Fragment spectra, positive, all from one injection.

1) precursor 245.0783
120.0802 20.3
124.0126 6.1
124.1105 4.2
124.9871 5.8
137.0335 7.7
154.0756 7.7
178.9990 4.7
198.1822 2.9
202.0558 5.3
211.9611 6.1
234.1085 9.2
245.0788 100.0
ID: No confident match or formula. Elutes at 217 s.

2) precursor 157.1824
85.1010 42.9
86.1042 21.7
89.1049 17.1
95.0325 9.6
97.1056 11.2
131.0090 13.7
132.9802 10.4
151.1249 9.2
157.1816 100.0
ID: Unknown. Elutes at 223 s.

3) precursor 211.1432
84.9608 8.2
86.0966 26.3 "C5H12N+"
97.1044 8.2
98.0603 18.1 "C5H8NO+"
98.1148 3.4
100.0750 4.3 "C5H10NO+"
109.0756 4.6 "C6H9N2+"
132.9602 5.3
139.1303 5.3
154.0734 5.5 "C7H10N2O2+•"
155.1536 7.5 "C9H19N2+ (loss of C2O2)"
183.1207 3.6
183.1490 8.4 "C10H19N2O+ (loss of CO)"
211.1440 100.0 "precursor"
ID: Ion formula C11H19N2O2+; adduct and structure open. Elutes at 235 s.
Structure candidates for C11H18N2O2 [M+H]+, most likely first: CCCCC1NC(=O)C2CCCN2C1=O 0.09; Cyclo(proline-leucine), CC(C)CC1NC(=O)C2CCCN2C1=O 0.09; other 0.82

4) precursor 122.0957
79.0540 10.8 "C6H7+ (loss of C2H5N)"
99.9452 17.1
105.0694 100.0 "C8H9+ (loss of NH3)"
106.0729 10.8
122.0931 24.8
ID: Ion formula C8H12N+; adduct and structure open. Class: Benzene and substituted derivatives. Elutes at 253 s.

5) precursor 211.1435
86.0960 20.8 "C5H12N+"
96.0784 5.0
98.0604 10.2 "C5H8NO+"
129.9835 7.1
132.0671 3.8 "C8H8N2+•"
133.9691 9.0
154.0740 11.6 "C7H10N2O2+•"
170.9581 6.4
183.1444 7.1
194.1158 6.2 "C11H16NO2+ (loss of NH3)"
211.1443 100.0 "precursor"
ID: Ion formula C11H19N2O2+; adduct and structure open. Elutes at 291 s.
Structure candidates for C11H18N2O2 [M+H]+, most likely first: CCCCC1NC(=O)C2CCCN2C1=O 0.14; Cyclo(proline-leucine), CC(C)CC1NC(=O)C2CCCN2C1=O 0.12; other 0.74

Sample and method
Source given for the study: Homo sapiens
Mass spectrometer: maXis
Study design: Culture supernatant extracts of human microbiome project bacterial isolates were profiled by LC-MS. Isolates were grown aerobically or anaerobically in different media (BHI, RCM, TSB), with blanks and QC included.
This injection: medium: brain heart infusion broth; material: culture supernatant; strain: Escherichia coli MS 16-3; method: C18 reverse phase, positive ESI, maXis Impact HD; extract: SPE, 100% methanol elution; setting: aerobic
Project: HMP cultures full set
